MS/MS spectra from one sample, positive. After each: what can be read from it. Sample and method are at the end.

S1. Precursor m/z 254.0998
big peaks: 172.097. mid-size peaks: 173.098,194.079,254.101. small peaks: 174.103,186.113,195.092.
Likely formula C10H17NO5 ([M+Na]+, ion C10H17NNaO5+). Class: Carboxylic acids and derivatives. (p = 0.91). Observed at 1.0 min.
Possible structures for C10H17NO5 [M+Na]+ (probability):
2-[acetyl(2-acetyloxyethyl)amino]ethyl acetate, CC(=O)OCCN(CCOC(C)=O)C(C)=O: 42%
(2-acetamido-3-acetyloxybutyl) acetate, CC(=O)NC(COC(C)=O)C(C)OC(C)=O: 4%
CC(=O)OCC(COC(C)=O)N(C)C(C)=O (in silico): 3%
something else: 51%
Annotated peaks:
172.097: C8H14NO3+ (loss of C2H3NaO2)
186.113: C9H16NO3+ (loss of CHNaO2)
194.079: C8H13NNaO3+ (loss of C2H4O2)
254.101: C10H17NNaO5+ precursor

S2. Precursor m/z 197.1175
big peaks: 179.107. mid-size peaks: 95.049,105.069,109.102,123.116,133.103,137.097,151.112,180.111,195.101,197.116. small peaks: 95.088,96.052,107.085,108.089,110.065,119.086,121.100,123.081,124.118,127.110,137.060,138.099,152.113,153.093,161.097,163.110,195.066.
Likely formula C11H16O3 ([M+H]+, ion C11H17O3+). (p = 1.00). Observed at 2.8 min.
Possible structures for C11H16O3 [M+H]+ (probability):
Loliolide, CC1(C)CC(O)CC2(C)OC(=O)C=C12: 44%
CCC(C)c1oc(=O)c(C)cc1CO (in silico): 4%
3-Oxo-2(R)-(2Z)2-penten-1(R)-yl-cyclopentaneacetic acid, CC=CCC1CC(=O)CC1CC(=O)O: 4%
4-hydroxy-4,8,8-trimethyl-9-oxabicyclo[4.2.1]non-1-en-3-one, CC1(C)CC2CC(C)(O)C(=O)C=C1O2: 3%
something else: 45%
Annotated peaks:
95.049: C6H7O+
105.069: C8H9+ (loss of C3H8O3)
107.085: C8H11+ (loss of C3H6O3)
109.102: C8H13+ (loss of C3H4O3)
119.086: C9H11+ (loss of C2H6O3)
123.081: C8H11O+ (loss of C3H6O2)
123.116: C9H15+ (loss of C2H2O3)
137.060: C8H9O2+ (loss of C3H8O)
137.097: C9H13O+ (loss of C2H4O2)
151.112: C10H15O+ (loss of CH2O2)
179.107: C11H15O2+ (loss of H2O)
197.116: C11H17O3+ precursor

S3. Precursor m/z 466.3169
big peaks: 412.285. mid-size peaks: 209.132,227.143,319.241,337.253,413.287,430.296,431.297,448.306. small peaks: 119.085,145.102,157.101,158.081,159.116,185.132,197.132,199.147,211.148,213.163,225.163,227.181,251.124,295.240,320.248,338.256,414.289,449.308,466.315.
Neutral formula C26H43NO6 ([M+H]+); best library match glycocholic acid, SMILES CC(CCC(O)=NCC(=O)O)C1CCC2C3C(O)CC4CC(O)CCC4(C)C3CC(O)C12C. Compound class: Lipids and lipid-like molecules / Steroids and steroid derivatives. Observed at 3.0 min.
Annotated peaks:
157.101: C12H13+
158.081: C7H12NO3+ (piece *C(C)CCC(O)=NCC(=O)O)
159.116: C12H15+
185.132: C14H17+
197.132: C15H17+
199.147: C15H19+
209.132: C16H17+
211.148: C16H19+
213.163: C16H21+
225.163: C17H21+
227.143: C16H19O+
227.181: C17H23+
319.241: C24H31+
337.253: C24H33O+
412.285: C26H38NO3+ (loss of 3 H2O)
430.296: C26H40NO4+ (loss of 2 H2O)
448.306: C26H42NO5+ (loss of H2O)
466.315: C26H44NO6+ precursor

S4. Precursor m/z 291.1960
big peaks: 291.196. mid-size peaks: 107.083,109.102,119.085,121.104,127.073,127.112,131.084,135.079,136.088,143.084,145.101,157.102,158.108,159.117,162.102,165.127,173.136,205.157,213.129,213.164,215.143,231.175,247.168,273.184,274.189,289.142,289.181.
Ion formula C18H27O3+; adduct and structure open. (p = 1.00). Observed at 3.2 min.
Annotated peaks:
119.085: C9H11+
127.112: C8H15O+
136.088: C9H12O+•
143.084: C11H11+
157.102: C12H13+
158.108: C12H14+•
159.117: C12H15+
165.127: C11H17O+
205.157: C14H21O+ (loss of C4H6O2)
213.129: C15H17O+ (loss of C3H10O2)
213.164: C16H21+ (loss of C2H6O3)
215.143: C15H19O+ (loss of C3H8O2)
231.175: C16H23O+ (loss of C2H4O2)
247.168: C16H23O2+ (loss of C2H4O)
273.184: C18H25O2+ (loss of H2O)
291.196: C18H27O3+ precursor

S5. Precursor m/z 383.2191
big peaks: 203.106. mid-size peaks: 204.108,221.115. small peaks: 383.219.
Ion formula C22H32NaO4+; adduct and structure open. (p = 0.99). Observed at 3.2 min.
Annotated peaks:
203.106: C13H15O2+
221.115: C11H18NaO3+
383.219: C22H32NaO4+ precursor

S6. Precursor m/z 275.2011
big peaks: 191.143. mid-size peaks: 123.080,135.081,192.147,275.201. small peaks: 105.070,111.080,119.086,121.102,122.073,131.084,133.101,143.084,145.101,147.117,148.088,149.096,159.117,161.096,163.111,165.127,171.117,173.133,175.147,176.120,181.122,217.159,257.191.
Ion formula C18H27O2+; adduct and structure open. (p = 1.00). Observed at 5.7 min.
Annotated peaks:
111.080: C7H11O+
123.080: C8H11O+
159.117: C12H15+
181.122: C11H17O2+ (loss of C7H10)
191.143: C13H19O+ (loss of C5H8O)
257.191: C18H25O+ (loss of H2O)
275.201: C18H27O2+ precursor

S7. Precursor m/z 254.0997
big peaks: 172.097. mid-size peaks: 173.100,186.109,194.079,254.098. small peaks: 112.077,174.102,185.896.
Likely formula C10H17NO5 ([M+Na]+, ion C10H17NNaO5+). Class: Carboxylic acids and derivatives. (p = 0.91). Observed at 10.0 min.
Possible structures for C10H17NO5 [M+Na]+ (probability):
2-[acetyl(2-acetyloxyethyl)amino]ethyl acetate, CC(=O)OCCN(CCOC(C)=O)C(C)=O: 42%
(2-acetamido-3-acetyloxybutyl) acetate, CC(=O)NC(COC(C)=O)C(C)OC(C)=O: 4%
CC(=O)OCC(COC(C)=O)N(C)C(C)=O (in silico): 3%
something else: 51%
Annotated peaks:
172.097: C8H14NO3+ (loss of C2H3NaO2)
194.079: C8H13NNaO3+ (loss of C2H4O2)
254.098: C10H17NNaO5+ precursor

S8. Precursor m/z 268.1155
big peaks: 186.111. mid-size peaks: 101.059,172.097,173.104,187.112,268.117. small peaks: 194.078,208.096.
Likely formula C11H19NO5 ([M+Na]+, ion C11H19NNaO5+). Class: Carboxylic acids and derivatives. (p = 0.96). Observed at 12.4 min.
Possible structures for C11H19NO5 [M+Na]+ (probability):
CCC(=O)OCCN(CCOC(C)=O)C(C)=O (in silico): 11%
2-[formyl(2-propanoyloxyethyl)amino]ethyl propanoate, CCC(=O)OCCN(C=O)CCOC(=O)CC: 9%
something else: 80%
Annotated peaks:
101.059: C5H9O2+
172.097: C8H14NO3+ (loss of C3H5NaO2)
186.111: C7H17NNaO3+ (loss of C4H2O2)
194.078: C8H13NNaO3+ (loss of C3H6O2)
208.096: C11H14NO3+ (loss of H5NaO2)
268.117: C11H19NNaO5+ precursor

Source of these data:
Organism or sample type: Cyanobacteria
Instrument: maXis
Study: Cyanobacteria Plate 32 33 34
Tags: cyanobacterial extracts
Repository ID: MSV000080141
